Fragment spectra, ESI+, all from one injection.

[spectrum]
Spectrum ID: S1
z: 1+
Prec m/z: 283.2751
(101.108, 6) "C5H13N2+"; (214.218, 5) "C13H28NO+"; (238.217, 9) "C15H28NO+"; (240.233, 93) "C15H30NO+"; (254.249, 100) "C16H32NO+";
(283.276, 70) "precursor"
ID: C17H35N2O+; most likely C17H34N2O as [M+H]+. No structure assigned. (p = 0.88). tR 324 s.
Chance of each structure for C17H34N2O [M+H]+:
- 1-(1,4-diazepan-1-yl)dodecan-1-one, CCCCCCCCCCCC(=O)N1CCCNCC1, p=0.10
- N-methyl-N-pyrrolidin-3-yldodecanamide, CCCCCCCCCCCC(=O)N(C)C1CCNC1, p=0.04
- something else, p=0.86

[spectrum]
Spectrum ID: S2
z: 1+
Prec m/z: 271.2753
(240.233, 100) "C15H30NO+"; (254.249, 16) "C16H32NO+"; (271.276, 74) "precursor"
ID: C16H35N2O+; most likely C16H34N2O as [M+H]+. No structure assigned. (p = 0.99). tR 364 s.
Chance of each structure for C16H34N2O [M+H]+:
- N-[3-(methylamino)propyl]dodecanamide, CCCCCCCCCCCC(=O)NCCCNC, p=0.08
- N-(3-aminopropyl)-N-methyldodecanamide, CCCCCCCCCCCC(=O)N(C)CCCN, p=0.06
- something else, p=0.86

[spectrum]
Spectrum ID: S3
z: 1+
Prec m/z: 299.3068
(268.265, 100) "C17H34NO+"; (282.281, 17) "C18H36NO+"; (299.307, 77) "precursor"
ID: C18H39N2O+; most likely C18H38N2O as [M+H]+. No structure assigned. (p = 1.00). tR 438 s.
Chance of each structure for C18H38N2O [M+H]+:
- N-[3-(methylamino)propyl]tetradecanamide, CCCCCCCCCCCCCC(=O)NCCCNC, p=0.44
- something else, p=0.56

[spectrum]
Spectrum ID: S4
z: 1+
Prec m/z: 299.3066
(268.265, 100) "C17H34NO+"; (282.280, 17) "C18H36NO+"; (299.307, 78) "precursor"
ID: C18H39N2O+; most likely C18H38N2O as [M+H]+. No structure assigned. (p = 1.00). tR 447 s.
Chance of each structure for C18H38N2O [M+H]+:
- N-[3-(methylamino)propyl]tetradecanamide, CCCCCCCCCCCCCC(=O)NCCCNC, p=0.42
- something else, p=0.58

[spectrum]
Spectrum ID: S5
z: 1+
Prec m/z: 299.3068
(268.265, 100) "C17H34NO+"; (282.280, 17) "C18H36NO+"; (299.307, 76) "precursor"
ID: C18H39N2O+; most likely C18H38N2O as [M+H]+. No structure assigned. (p = 1.00). tR 457 s.
Chance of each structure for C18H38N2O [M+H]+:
- N-[3-(methylamino)propyl]tetradecanamide, CCCCCCCCCCCCCC(=O)NCCCNC, p=0.42
- something else, p=0.58

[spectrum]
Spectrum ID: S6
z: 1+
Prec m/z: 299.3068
(268.265, 100) "C17H34NO+"; (282.280, 16) "C18H36NO+"; (299.307, 75) "precursor"
ID: C18H39N2O+; most likely C18H38N2O as [M+H]+. No structure assigned. (p = 1.00). tR 527 s.
Chance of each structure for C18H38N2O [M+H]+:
- N-[3-(methylamino)propyl]tetradecanamide, CCCCCCCCCCCCCC(=O)NCCCNC, p=0.39
- something else, p=0.61

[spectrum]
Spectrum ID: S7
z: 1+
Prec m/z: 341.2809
(116.071, 5) "C5H10NO2+"; (128.071, 100) "C6H10NO2+"; (129.103, 5) "C6H13N2O+"; (159.114, 32) "C7H15N2O2+"; (268.265, 2);
(298.239, 20) "C17H32NO3+"; (341.279, 52) "precursor"
ID: Composition C19H37N2O3+; not identified further. (p = 0.98). tR 434 s.

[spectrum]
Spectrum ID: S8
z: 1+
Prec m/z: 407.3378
(97.101, 5) "C7H13+"; (99.117, 3) "C7H15+"; (107.070, 2); (111.117, 3) "C8H15+"; (113.133, 3) "C8H17+";
(117.091, 3) "C6H13O2+"; (133.086, 100); (151.097, 8) "C6H15O4+"; (169.195, 3) "C12H25+"; (177.113, 16);
(195.124, 8) "C8H19O5+"; (239.150, 16) "C10H23O6+"
ID: C22H46O6, [M+H]+: Laureth-5 or an isomer (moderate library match). CCCCCCCCCCCCOCCOCCOCCOCCOCCO Branching and double-bond position are not determined by this spectrum. tR 461 s.

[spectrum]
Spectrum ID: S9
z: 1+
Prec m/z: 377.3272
(97.101, 5) "C7H13+"; (99.117, 3); (107.071, 12) "C4H11O3+"; (111.117, 3); (113.133, 3);
(133.086, 100); (151.097, 15) "C6H15O4+"; (177.113, 15); (195.123, 48) "C8H19O5+"; (377.326, 3) "precursor"
ID: C21H45O5+; most likely C21H44O5 as [M+H]+. No structure assigned. Class: Organooxygen compounds. (p = 0.99). tR 514 s.
Chance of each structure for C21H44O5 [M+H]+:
- 2-[2-[2-(2-tridecoxyethoxy)ethoxy]ethoxy]ethanol, CCCCCCCCCCCCCOCCOCCOCCOCCO, p=0.30
- 2-[2-[2-[2-(11-methyldodecoxy)ethoxy]ethoxy]ethoxy]ethanol, CC(C)CCCCCCCCCCOCCOCCOCCOCCO, p=0.06
- something else, p=0.64

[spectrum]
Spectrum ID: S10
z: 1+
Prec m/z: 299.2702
(99.092, 100) "C5H11N2+"; (100.076, 49) "C5H10NO+"; (117.103, 47) "C5H13N2O+"; (240.233, 50) "C15H30NO+"; (254.249, 7) "C16H32NO+";
(271.276, 49) "C16H35N2O+"; (281.260, 7) "C17H33N2O+"; (299.271, 17) "precursor"
ID: C17H35N2O2+; most likely C17H34N2O2 as [M+H]+. No structure assigned. (p = 0.94). tR 345 s.
Chance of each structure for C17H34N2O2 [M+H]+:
- CCCCCCCCCCCC(=O)NCCCN(C)C=O (in silico), p=0.08
- CCCCCCCCCCCC(=O)NCCCCNC=O (in silico), p=0.03
- something else, p=0.89

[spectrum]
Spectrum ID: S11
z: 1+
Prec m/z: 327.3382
(296.296, 100) "C19H38NO+"; (310.311, 17) "C20H40NO+"; (327.338, 83) "precursor"
ID: C20H43N2O+; most likely C20H42N2O as [M+H]+. No structure assigned. (p = 0.99). tR 540 s.
Chance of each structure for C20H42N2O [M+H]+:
- N-[3-(methylamino)propyl]hexadecanamide, CCCCCCCCCCCCCCCC(=O)NCCCNC, p=0.29
- something else, p=0.71

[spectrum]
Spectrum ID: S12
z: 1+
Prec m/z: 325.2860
(100.076, 4) "C5H10NO+"; (130.087, 3); (143.118, 11) "C7H15N2O+"; (163.076, 4) "C10H11O2+"; (240.233, 100) "C15H30NO+";
(254.248, 4) "C16H32NO+"; (281.258, 3); (297.292, 6) "C18H37N2O+"; (325.285, 61) "precursor"
ID: Composition C19H37N2O2+; not identified further. (p = 0.98). tR 338 s.

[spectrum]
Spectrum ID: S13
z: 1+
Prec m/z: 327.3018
(99.092, 100) "C5H11N2+"; (100.076, 53) "C5H10NO+"; (117.103, 51) "C5H13N2O+"; (268.265, 50) "C17H34NO+"; (282.280, 8) "C18H36NO+";
(299.307, 50) "C18H39N2O+"; (309.291, 7) "C19H37N2O+"; (327.302, 14) "precursor"
ID: C19H39N2O2+; most likely C19H38N2O2 as [M+H]+. No structure assigned. (p = 0.95). tR 435 s.
Chance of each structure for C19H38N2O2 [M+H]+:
- CCCCCCCCCCCCCC(=O)NCCCCNC=O (in silico), p=0.07
- CCCCCCCCCCCCCC(=O)NCCCNC(C)=O (in silico), p=0.03
- CCCCCCCCCCCCCC(=O)NCCCN(C)C=O (in silico), p=0.03
- something else, p=0.87

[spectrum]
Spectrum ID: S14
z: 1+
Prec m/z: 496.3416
(104.107, 55) "C5H14NO+"; (184.074, 100) "C5H15NO4P+"; (258.111, 3); (313.275, 3); (478.331, 10) "C24H49NO6P+";
(496.341, 27) "precursor"
ID: Fragments are those of a lysophosphatidylcholine. Mass fits LPC 16:0, C24H50NO7P, as [M+H]+. tR 468 s.

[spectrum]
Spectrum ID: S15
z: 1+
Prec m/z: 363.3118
(97.102, 5); (99.117, 3); (107.071, 10); (111.117, 3); (113.133, 3);
(133.086, 100); (151.097, 15) "C6H15O4+"; (169.196, 2) "C12H25+"; (177.113, 14); (195.123, 47) "C8H19O5+";
(363.312, 4) "precursor"
ID: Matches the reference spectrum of 3,6,9,12-Tetraoxatetracosan-1-ol. Formula C20H42O5, ion [M+H]+, structure C(CCCC)CCCCCCCOCCOCCOCCOCCO. Chain, branch and double-bond positions are not determined. tR 469 s.

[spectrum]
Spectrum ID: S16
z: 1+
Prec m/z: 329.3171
(115.087, 6) "C5H11N2O+"; (147.113, 2); (240.233, 2); (268.264, 100) "C17H34NO+"; (329.321, 19) "precursor"
ID: Composition C19H41N2O2+; not identified further. (p = 0.96). tR 494 s.
Chance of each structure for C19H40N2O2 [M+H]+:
- N,N-dimethyl-3-(tetradecanoylamino)propan-1-amine oxide, CCCCCCCCCCCCCC(=O)NCCC[N+](C)(C)[O-], p=0.25
- something else, p=0.75

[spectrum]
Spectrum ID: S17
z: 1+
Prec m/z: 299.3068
(268.265, 100) "C17H34NO+"; (282.280, 16) "C18H36NO+"; (299.307, 48) "precursor"
ID: C18H39N2O+; most likely C18H38N2O as [M+H]+. No structure assigned. (p = 1.00). tR 548 s.
Chance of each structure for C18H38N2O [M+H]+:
- N-[3-(methylamino)propyl]tetradecanamide, CCCCCCCCCCCCCC(=O)NCCCNC, p=0.44
- something else, p=0.56

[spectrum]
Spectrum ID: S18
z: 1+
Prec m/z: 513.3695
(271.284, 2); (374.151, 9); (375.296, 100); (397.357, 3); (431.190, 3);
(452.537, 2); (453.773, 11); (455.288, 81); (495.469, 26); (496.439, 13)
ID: No annotation. tR 422 s.

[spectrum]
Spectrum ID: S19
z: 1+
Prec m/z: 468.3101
(102.128, 25) "C6H16N+"; (104.107, 54) "C5H14NO+"; (184.074, 100) "C5H15NO4P+"; (258.111, 3); (285.243, 3);
(450.300, 10) "C22H45NO6P+"; (468.310, 26) "precursor"
ID: LPC 14:0, C22H46NO7P, [M+H]+; lysophosphatidylcholine by its class-specific fragments. The spectrum gives chain length, not branching or attachment site. tR 381 s.

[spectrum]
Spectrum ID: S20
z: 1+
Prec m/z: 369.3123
(116.071, 4) "C5H10NO2+"; (128.071, 100) "C6H10NO2+"; (129.103, 3); (130.087, 3); (156.139, 3);
(159.113, 34) "C7H15N2O2+"; (282.281, 2); (308.296, 3); (326.270, 18) "C19H36NO3+"; (327.080, 3);
(369.312, 45) "precursor"
ID: Ion formula probably C21H41N2O3+. (p = 0.67). tR 520 s.

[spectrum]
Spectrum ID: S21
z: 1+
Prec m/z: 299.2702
(99.092, 100) "C5H11N2+"; (100.076, 52) "C5H10NO+"; (117.103, 50) "C5H13N2O+"; (240.233, 52) "C15H30NO+"; (254.249, 8) "C16H32NO+";
(271.275, 50) "C16H35N2O+"; (281.260, 7) "C17H33N2O+"; (299.271, 15) "precursor"
ID: C17H35N2O2+; most likely C17H34N2O2 as [M+H]+. No structure assigned. (p = 0.94). tR 353 s.
Chance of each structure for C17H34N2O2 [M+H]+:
- CCCCCCCCCCCC(=O)NCCCN(C)C=O (in silico), p=0.08
- CCCCCCCCCCCC(=O)NCCCCNC=O (in silico), p=0.03
- something else, p=0.89

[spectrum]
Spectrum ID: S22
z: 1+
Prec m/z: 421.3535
(97.101, 5) "C7H13+"; (99.117, 2) "C7H15+"; (107.071, 2); (111.117, 4) "C8H15+"; (117.092, 4) "C6H13O2+";
(133.086, 100); (151.097, 8) "C6H15O4+"; (177.113, 16); (195.123, 7) "C8H19O5+"; (239.150, 14) "C10H23O6+";
(254.212, 10)
ID: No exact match. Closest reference: Laureth-5, CCCCCCCCCCCCOCCOCCOCCOCCOCCO ([M+H]+ 407.3367), shifted by +14.0157 (+CH2). Ion C23H49O6+, neutral C23H48O6. The link is tentative. tR 505 s.

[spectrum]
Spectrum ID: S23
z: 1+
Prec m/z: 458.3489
(113.022, 3); (121.065, 62) "C8H9O+"; (133.086, 100); (147.082, 8) "C10H11O+"; (149.098, 5);
(163.113, 5) "C11H15O+"; (165.092, 78) "C10H13O2+"; (177.113, 14); (183.102, 3); (209.118, 33) "C12H17O3+";
(227.129, 15) "C12H19O4+"; (247.207, 35) "C17H27O+"; (247.788, 2); (271.157, 7); (291.233, 51);
(315.181, 100) "C16H27O6+"; (326.233, 3); (357.714, 3); (378.258, 7); (398.205, 4);
(441.320, 9); (458.355, 19)
ID: C25H48NO6+; most likely C25H44O6 as [M+NH4]+. No structure assigned. Class: Benzene and substituted derivatives. (p = 1.00). tR 414 s.
Chance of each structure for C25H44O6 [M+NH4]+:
- CCCCCCC(C)(C)c1ccc(OCCOCCOCCOCCOCCO)cc1, p=0.43
- CCCCCCCCCc1ccc(OCCOCCOCCOCCOCCO)cc1, p=0.11
- CCCCCC(C)(CC)c1ccc(OCCOCCOCCOCCOCCO)cc1, p=0.04
- CCC(C)CCC(CC)c1ccc(OCCOCCOCCOCCOCCO)cc1, p=0.04
- something else, p=0.38

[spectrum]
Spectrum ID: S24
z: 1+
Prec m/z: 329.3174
(115.087, 6) "C5H11N2O+"; (147.114, 2); (240.233, 2); (268.265, 100) "C17H34NO+"; (329.319, 37) "precursor"
ID: Composition C19H41N2O2+; not identified further. (p = 0.97). tR 503 s.
Chance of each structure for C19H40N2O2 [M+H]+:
- N,N-dimethyl-3-(tetradecanoylamino)propan-1-amine oxide, CCCCCCCCCCCCCC(=O)NCCC[N+](C)(C)[O-], p=0.20
- something else, p=0.80

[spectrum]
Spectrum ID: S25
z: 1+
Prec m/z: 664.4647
(117.092, 3); (121.065, 15) "C8H9O+"; (131.071, 7) "C6H11O3+"; (133.086, 100) "C6H13O3+"; (147.081, 10) "C10H11O+";
(149.098, 5) "C10H13O+"; (163.076, 3); (165.092, 21) "C10H13O2+"; (167.108, 3); (175.098, 4);
(177.113, 22) "C8H17O4+"; (191.108, 5) "C12H15O2+"; (193.124, 3); (209.117, 11) "C12H17O3+"; (211.135, 4);
(233.191, 49) "C16H25O+"; (235.135, 3); (259.207, 8) "C18H27O+"; (275.239, 5); (277.217, 71) "C18H29O2+";
(303.234, 3); (321.241, 6)
ID: C34H66NO11+; most likely C34H62O11 as [M+NH4]+. No structure assigned. Class: Benzene and substituted derivatives. (p = 0.97). tR 360 s.
Chance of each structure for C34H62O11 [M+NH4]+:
- Oxtoxynol-10, CC(C)(C)CC(C)(C)c1ccc(OCCOCCOCCOCCOCCOCCOCCOCCOCCOCCO)cc1, p=0.47
- CCCCCCCCc1ccc(OCCOCCOCCOCCOCCOCCOCCOCCOCCOCCO)cc1, p=0.09
- CCCCCC(C)(C)c1ccc(OCCOCCOCCOCCOCCOCCOCCOCCOCCOCCO)cc1, p=0.03
- something else, p=0.41

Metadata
Organism: Homo sapiens
Instrument: LTQ Orbitrap Velos
Treatment: GFP plasmid
Strain: HEK293T
Time: 48 h
Material: cells
Study: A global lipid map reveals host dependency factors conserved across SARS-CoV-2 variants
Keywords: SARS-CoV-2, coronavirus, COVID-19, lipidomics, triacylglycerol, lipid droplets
